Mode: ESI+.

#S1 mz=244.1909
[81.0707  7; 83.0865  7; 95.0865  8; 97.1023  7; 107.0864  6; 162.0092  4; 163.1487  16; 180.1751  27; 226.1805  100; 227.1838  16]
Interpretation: Putatively N-Undecanoylglycine (C13H25NO3, [M+H]+): CCCCCCCCCCC(=O)NCC(=O)O Chain, branch and double-bond positions are not determined. RT 3.7 min.
Peaks:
  81.0707: C6H9+
  83.0865: C6H11+
  95.0865: C7H11+
  107.0864: C8H11+
  163.1487: C12H19+ loss of CH7NO3
  180.1751: C12H22N+ loss of CH2O2 + H2O
  226.1805: C13H24NO2+ loss of H2O

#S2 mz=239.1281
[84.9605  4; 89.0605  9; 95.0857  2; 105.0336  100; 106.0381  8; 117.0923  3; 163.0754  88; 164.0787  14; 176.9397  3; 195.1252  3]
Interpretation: Likely formula C13H18O4 ([M+H]+, ion C13H19O4+). Class: Benzene and substituted derivatives. RT 3.7 min.
Peaks:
  89.0605: C4H9O2+
  105.0336: C7H5O+
  163.0754: C10H11O2+ loss of C3H8O2

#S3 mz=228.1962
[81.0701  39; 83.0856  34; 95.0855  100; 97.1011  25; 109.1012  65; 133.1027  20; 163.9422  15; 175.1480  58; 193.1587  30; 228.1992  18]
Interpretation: Ion formula C13H26NO2+; adduct and structure open. Class: Fatty Acyls. RT 4.1 min.
Peaks:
  81.0701: C6H9+
  83.0856: C6H11+
  95.0855: C7H11+
  97.1011: C7H13+
  109.1012: C8H13+
  175.1480: C13H19+ loss of 2 H2O + NH3
  193.1587: C13H21O+ loss of H2O + NH3

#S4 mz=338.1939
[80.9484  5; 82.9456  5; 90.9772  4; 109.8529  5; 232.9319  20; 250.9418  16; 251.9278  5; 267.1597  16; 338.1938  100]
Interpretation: Unassigned. RT 4.7 min.

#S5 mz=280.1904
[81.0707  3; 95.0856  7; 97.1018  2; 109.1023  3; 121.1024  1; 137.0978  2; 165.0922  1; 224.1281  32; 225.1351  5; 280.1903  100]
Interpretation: Ion formula C16H26NO3+; adduct and structure open. RT 5.2 min.
Peaks:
  81.0707: C6H9+
  95.0856: C7H11+
  97.1018: C7H13+
  224.1281: C12H18NO3+ loss of C4H8
  225.1351: C12H19NO3+•
  280.1903: C16H26NO3+ (precursor)

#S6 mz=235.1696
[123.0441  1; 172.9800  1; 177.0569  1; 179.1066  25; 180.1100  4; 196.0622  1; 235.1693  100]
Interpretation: Best structure, with high confidence: 3,5-Ditert-butyl-4-hydroxybenzaldehyde, CC(C)(C)c1cc(C=O)cc(C(C)(C)C)c1O (C15H22O2, [M+H]+). RT 5.2 min.
Peaks:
  123.0441: C7H7O2+
  179.1066: C11H15O2+ (piece *c1cc(C=O)cc(C(C)(C)C)c1O)
  235.1693: C15H23O2+ (precursor)
Candidates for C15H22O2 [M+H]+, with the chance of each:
  3,5-Ditert-butyl-4-hydroxybenzaldehyde, CC(C)(C)c1cc(C=O)cc(C(C)(C)C)c1O: 0.91
  3,5-Di-tert-butylsalicylaldehyde, CC(C)(C)c1cc(C=O)c(O)c(C(C)(C)C)c1: 0.05
  not listed: 0.04

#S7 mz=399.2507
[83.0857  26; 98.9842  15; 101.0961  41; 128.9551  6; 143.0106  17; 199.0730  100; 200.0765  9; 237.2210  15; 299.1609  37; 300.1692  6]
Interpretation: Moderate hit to Tri(butoxyethyl)phosphate, CCCCOCCOP(=O)(OCCOCCCC)OCCOCCCC; C18H39O7P as [M+H]+. The formula is firmer than the structure. (Organic phosphoric acids and derivatives). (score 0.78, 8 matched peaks). RT 5.3 min.
Peaks:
  83.0857: C6H11+
  98.9842: H4O4P+
  101.0961: C6H13O+
  143.0106: C2H8O5P+
  199.0730: C6H16O5P+
  299.1609: C12H28O6P+

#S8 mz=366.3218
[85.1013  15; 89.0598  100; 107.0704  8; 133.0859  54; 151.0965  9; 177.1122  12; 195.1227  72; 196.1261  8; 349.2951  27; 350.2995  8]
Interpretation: Likely formula C19H40O5 ([M+NH4]+, ion C19H44NO5+). Class: Organooxygen compounds. RT 5.4 min.
Peaks:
  85.1013: C6H13+
  107.0704: C4H11O3+
  151.0965: C6H15O4+
  195.1227: C8H19O5+
  349.2951: C19H41O5+ loss of NH3
Candidates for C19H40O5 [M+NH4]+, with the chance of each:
  2-[2-[2-(2-undecoxyethoxy)ethoxy]ethoxy]ethanol, CCCCCCCCCCCOCCOCCOCCOCCO: 0.49
  not listed: 0.51

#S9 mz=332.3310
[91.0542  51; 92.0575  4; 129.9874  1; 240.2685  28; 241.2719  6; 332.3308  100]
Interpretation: Benzyl-dimethyl-tetradecylammonium, CCCCCCCCCCCCCC[N+](C)(C)Cc1ccccc1 or a close isomer (C23H42N, [M]+). Class: Benzene and substituted derivatives. RT 5.4 min.
Peaks:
  91.0542: C7H7+
  240.2685: C16H34N+ loss of C7H8
  332.3308: C23H42N+ (precursor)
Candidates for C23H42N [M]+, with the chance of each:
  Benzyl-dimethyl-tetradecylammonium, CCCCCCCCCCCCCC[N+](C)(C)Cc1ccccc1: 0.94
  not listed: 0.06

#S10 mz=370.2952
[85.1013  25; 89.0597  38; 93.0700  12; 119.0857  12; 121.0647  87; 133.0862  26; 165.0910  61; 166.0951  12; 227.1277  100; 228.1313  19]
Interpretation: Likely formula C21H36O4 ([M+NH4]+, ion C21H40NO4+). Class: Phenol ethers. RT 5.4 min.
Peaks:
  85.1013: C6H13+
  93.0700: C7H9+
  119.0857: C9H11+
  121.0647: C8H9O+
  165.0910: C10H13O2+
  227.1277: C12H19O4+
Candidates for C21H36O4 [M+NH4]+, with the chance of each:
  CCCCCCC(C)(C)c1ccc(OCCOCCOCCO)cc1: 0.29
  not listed: 0.71

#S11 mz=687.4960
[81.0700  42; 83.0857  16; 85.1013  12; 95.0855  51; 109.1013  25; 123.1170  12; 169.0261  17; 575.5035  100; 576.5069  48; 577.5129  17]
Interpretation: Likely formula C38H71O8P ([M+H]+, ion C38H72O8P+). Class: Glycerophospholipids. RT 5.5 min.
Peaks:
  81.0700: C6H9+
  83.0857: C6H11+
  85.1013: C6H13+
  95.0855: C7H11+
  109.1013: C8H13+
  123.1170: C9H15+
  169.0261: C4H10O5P+
  575.5035: C37H67O4+
Candidates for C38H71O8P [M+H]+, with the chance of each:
  CCCCCC=CCC=CCCCCCCCC(=O)OC(COC(=O)CCCCCCCCCCCCCCC)COP(=O)(O)OC: 0.30
  CCCCCC=CCC=CCCCCCCCC(=O)OCC(COP(=O)(O)OC)OC(=O)CCCCCCCCCCCCCCC (in silico): 0.05
  not listed: 0.65

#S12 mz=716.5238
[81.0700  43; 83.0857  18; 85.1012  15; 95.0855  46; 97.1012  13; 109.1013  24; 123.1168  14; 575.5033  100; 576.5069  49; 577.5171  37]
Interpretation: phosphatidylethanolamine; PE 34:2; C39H74NO8P; [M+H]+. Sum composition; the individual chains are not resolved. RT 5.5 min.
Peaks:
  81.0700: C6H9+
  83.0857: C6H11+
  85.1012: C6H13+
  95.0855: C7H11+
  97.1012: C7H13+
  109.1013: C8H13+
  123.1168: C9H15+
  575.5033: C37H67O4+

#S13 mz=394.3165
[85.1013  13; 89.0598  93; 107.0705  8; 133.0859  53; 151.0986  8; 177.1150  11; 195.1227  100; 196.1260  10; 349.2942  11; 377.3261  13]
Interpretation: Likely formula C20H40O6 ([M+NH4]+, ion C20H44NO6+). Class: Carboxylic acids and derivatives. RT 5.6 min.
Peaks:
  85.1013: C6H13+
  89.0598: C4H9O2+
  107.0705: C4H11O3+
  133.0859: C6H13O3+
  177.1150: C11H15NO+•
  195.1227: C8H19O5+
  349.2942: C19H41O5+ loss of CH3NO
Candidates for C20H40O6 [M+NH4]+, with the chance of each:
  CCCCCCCCCCCOCCOCCOCCOCCOC=O (in silico): 0.11
  CCCCCCCCC=COCCOCCOCCOCCOCCO (in silico): 0.03
  not listed: 0.86

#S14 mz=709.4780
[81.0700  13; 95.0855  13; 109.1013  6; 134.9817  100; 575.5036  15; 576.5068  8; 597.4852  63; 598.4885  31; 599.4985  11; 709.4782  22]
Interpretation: Likely formula C38H71O8P ([M+Na]+, ion C38H71NaO8P+). Class: Glycerophospholipids. RT 5.6 min.
Peaks:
  81.0700: C6H9+
  95.0855: C7H11+
  109.1013: C8H13+
  134.9817: CH5NaO4P+
  575.5036: C37H67O4+
  709.4782: C38H71NaO8P+ (precursor)
Candidates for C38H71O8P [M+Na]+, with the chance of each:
  CCCCCC=CCC=CCCCCCCCC(=O)OC(COC(=O)CCCCCCCCCCCCCCC)COP(=O)(O)OC: 0.30
  CCCCCC=CCC=CCCCCCCCC(=O)OCC(COP(=O)(O)OC)OC(=O)CCCCCCCCCCCCCCC (in silico): 0.05
  CCCCCCC=CCC=CCCCCCCCC(=O)OC(COC(=O)CCCCCCCCCCCCCC)COP(=O)(O)OC: 0.04
  CCCCCC=CCC=CCCCCCCCCCC(=O)OC(COC(=O)CCCCCCCCCCCCC)COP(=O)(O)OC: 0.03
  not listed: 0.58

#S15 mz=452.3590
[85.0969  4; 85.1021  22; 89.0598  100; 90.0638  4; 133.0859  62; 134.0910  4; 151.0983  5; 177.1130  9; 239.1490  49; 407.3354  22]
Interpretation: Likely formula C23H46O7 ([M+NH4]+, ion C23H50NO7+). Class: Carboxylic acids and derivatives. RT 5.7 min.
Peaks:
  85.1021: C6H13+
  89.0598: C4H9O2+
  133.0859: C6H13O3+
  177.1130: C8H17O4+
  239.1490: C10H23O6+
Candidates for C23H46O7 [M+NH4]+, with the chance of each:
  C=CCCCCCCCCCOCCOCCOCCOCCOCCOCCO: 0.08
  CCCCCCCCCCCCOCCOCCOCCOCCOCCOC=O (in silico): 0.08
  not listed: 0.84

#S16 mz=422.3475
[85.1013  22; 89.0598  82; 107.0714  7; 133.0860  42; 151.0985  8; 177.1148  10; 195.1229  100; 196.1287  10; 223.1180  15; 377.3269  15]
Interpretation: Likely formula C22H44O6 ([M+NH4]+, ion C22H48NO6+). Class: Carboxylic acids and derivatives. RT 5.7 min.
Peaks:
  85.1013: C6H13+
  195.1229: C8H19O5+
  223.1180: C9H19O6+
  377.3269: C21H45O5+ loss of CH3NO
Candidates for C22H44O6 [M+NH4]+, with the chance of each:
  CCCCCCCCCCCCCOCCOCCOCCOCCOC=O (in silico): 0.12
  not listed: 0.88

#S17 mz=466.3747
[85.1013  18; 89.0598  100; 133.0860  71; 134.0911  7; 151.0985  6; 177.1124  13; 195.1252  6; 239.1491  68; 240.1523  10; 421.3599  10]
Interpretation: Likely formula C24H48O7 ([M+NH4]+, ion C24H52NO7+). Class: Carboxylic acids and derivatives. RT 5.7 min.
Peaks:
  85.1013: C6H13+
  239.1491: C10H23O6+

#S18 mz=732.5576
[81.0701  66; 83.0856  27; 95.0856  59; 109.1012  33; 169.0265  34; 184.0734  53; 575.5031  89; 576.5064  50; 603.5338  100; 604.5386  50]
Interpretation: phosphatidylcholine; PC 32:1; C40H78NO8P; [M+H]+. Only the total of carbons and double bonds is known. RT 5.8 min.
Peaks:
  81.0701: C6H9+
  83.0856: C6H11+
  95.0856: C7H11+
  109.1012: C8H13+
  169.0265: C4H10O5P+
  184.0734: C5H15NO4P+
  575.5031: C37H67O4+
  603.5338: C39H71O4+

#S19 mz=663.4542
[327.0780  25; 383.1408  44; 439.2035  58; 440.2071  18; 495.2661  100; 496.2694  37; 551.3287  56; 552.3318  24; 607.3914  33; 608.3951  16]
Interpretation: C42H63O4P, seen as [M+H]+. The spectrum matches Tris(2,4-di-tert-butylphenyl)phosphate, c1c(C(C)(C)C)ccc(OP(=O)(Oc2ccc(C(C)(C)C)cc2C(C)(C)C)Oc2ccc(C(C)(C)C)cc2C(C)(C)C)c1C(C)(C)C (MSI level 2). Belongs to Organic acids and derivatives > Organic phosphoric acids and derivatives. RT 6.0 min.
Peaks:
  327.0780: C18H16O4P+
  383.1408: C22H24O4P+
  439.2035: C26H32O4P+
  495.2661: C30H40O4P+
  551.3287: C34H48O4P+
  607.3914: C38H56O4P+ loss of C4H8

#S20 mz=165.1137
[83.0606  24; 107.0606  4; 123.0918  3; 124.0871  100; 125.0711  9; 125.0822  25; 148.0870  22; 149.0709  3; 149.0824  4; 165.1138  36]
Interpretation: Ion formula C8H13N4+; adduct and structure open. RT 6.2 min.
Peaks:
  83.0606: C4H7N2+ loss of C4H6N2
  124.0871: C6H10N3+ loss of C2H3N
  125.0822: C5H9N4+ loss of C3H4
  148.0870: C8H10N3+ loss of NH3
  149.0824: C7H9N4+ loss of CH4
  165.1138: C8H13N4+ (precursor)

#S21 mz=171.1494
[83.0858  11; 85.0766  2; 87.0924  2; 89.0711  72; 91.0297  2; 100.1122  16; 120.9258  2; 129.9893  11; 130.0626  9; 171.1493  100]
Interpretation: Likely formula C9H18N2O ([M+H]+, ion C9H19N2O+). RT 6.3 min.
Peaks:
  83.0858: C6H11+ loss of C3H8N2O
  89.0711: C3H9N2O+ loss of C6H10
  100.1122: C6H14N+ loss of C3H5NO
  171.1493: C9H19N2O+ (precursor)
Candidates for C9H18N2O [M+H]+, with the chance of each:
  1-Cyclohexyl-3-ethylurea, CCNC(=O)NC1CCCCC1: 0.23
  2-amino-N-cyclohexylpropanamide, CC(N)C(=O)NC1CCCCC1: 0.07
  not listed: 0.70

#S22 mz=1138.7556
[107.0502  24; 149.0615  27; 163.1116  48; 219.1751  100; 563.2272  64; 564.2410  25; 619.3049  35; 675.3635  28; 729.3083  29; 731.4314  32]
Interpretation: No confident match or formula. RT 6.3 min.

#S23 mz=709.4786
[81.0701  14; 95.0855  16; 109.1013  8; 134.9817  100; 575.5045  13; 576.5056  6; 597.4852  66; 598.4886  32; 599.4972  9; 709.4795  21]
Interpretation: Likely formula C38H71O8P ([M+Na]+, ion C38H71NaO8P+). Class: Glycerophospholipids. RT 6.5 min.
Peaks:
  81.0701: C6H9+
  95.0855: C7H11+
  109.1013: C8H13+
  134.9817: CH5NaO4P+
  575.5045: C37H67O4+
  709.4795: C38H71NaO8P+ (precursor)
Candidates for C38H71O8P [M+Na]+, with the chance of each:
  CCCCCC=CCC=CCCCCCCCC(=O)OC(COC(=O)CCCCCCCCCCCCCCC)COP(=O)(O)OC: 0.30
  CCCCCC=CCC=CCCCCCCCC(=O)OCC(COP(=O)(O)OC)OC(=O)CCCCCCCCCCCCCCC (in silico): 0.05
  CCCCCCC=CCC=CCCCCCCCC(=O)OC(COC(=O)CCCCCCCCCCCCCC)COP(=O)(O)OC: 0.04
  CCCCCC=CCC=CCCCCCCCCCC(=O)OC(COC(=O)CCCCCCCCCCCCC)COP(=O)(O)OC: 0.03
  not listed: 0.58

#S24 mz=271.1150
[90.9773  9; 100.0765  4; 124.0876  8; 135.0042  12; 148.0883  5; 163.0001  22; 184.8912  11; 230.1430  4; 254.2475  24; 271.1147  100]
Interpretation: No annotation. RT 6.5 min.

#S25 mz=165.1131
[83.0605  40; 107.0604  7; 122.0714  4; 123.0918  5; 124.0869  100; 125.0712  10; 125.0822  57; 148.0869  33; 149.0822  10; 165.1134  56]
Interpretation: Ion formula C8H13N4+; adduct and structure open. RT 6.6 min.
Peaks:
  83.0605: C4H7N2+ loss of C4H6N2
  107.0604: C6H7N2+ loss of C2H6N2
  122.0714: C6H8N3+ loss of C2H5N
  123.0918: C7H11N2+ loss of CH2N2
  124.0869: C6H10N3+ loss of C2H3N
  125.0822: C5H9N4+ loss of C3H4
  148.0869: C8H10N3+ loss of NH3
  149.0822: C7H9N4+ loss of CH4
  165.1134: C8H13N4+ (precursor)

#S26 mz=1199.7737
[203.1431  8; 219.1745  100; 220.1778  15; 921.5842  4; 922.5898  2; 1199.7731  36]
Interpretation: Best structure, with high confidence: Antioxidant 1010, CC(C)(C)c1cc(CCC(=O)OCC(COC(=O)CCc2cc(C(C)(C)C)c(O)c(C(C)(C)C)c2)(COC(=O)CCc2cc(C(C)(C)C)c(O)c(C(C)(C)C)c2)COC(=O)CCc2cc(C(C)(C)C)c(O)c(C(C)(C)C)c2)cc(C(C)(C)C)c1O (C73H108O12, [M+Na]+). RT 6.8 min.
Peaks:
  203.1431: C14H19O+
  219.1745: C15H23O+ (piece *Cc1cc(C(C)(C)C)c(O)c(C(C)(C)C)c1)
  1199.7731: C73H108NaO12+ (precursor)
Candidates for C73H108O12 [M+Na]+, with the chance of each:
  Antioxidant 1010, CC(C)(C)c1cc(CCC(=O)OCC(COC(=O)CCc2cc(C(C)(C)C)c(O)c(C(C)(C)C)c2)(COC(=O)CCc2cc(C(C)(C)C)c(O)c(C(C)(C)C)c2)COC(=O)CCc2cc(C(C)(C)C)c(O)c(C(C)(C)C)c2)cc(C(C)(C)C)c1O: 0.96
  not listed: 0.04

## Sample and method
Listed for the study as a whole: Zea mays, Bacillus subtilis
Mass spectrometer: Q-Exactive
Study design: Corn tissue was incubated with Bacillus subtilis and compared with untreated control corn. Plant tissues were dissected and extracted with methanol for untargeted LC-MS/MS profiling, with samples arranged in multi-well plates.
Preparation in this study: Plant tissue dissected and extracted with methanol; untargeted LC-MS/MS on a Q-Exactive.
Extract: methanol
Project: Corn-Bacillus Interaction V
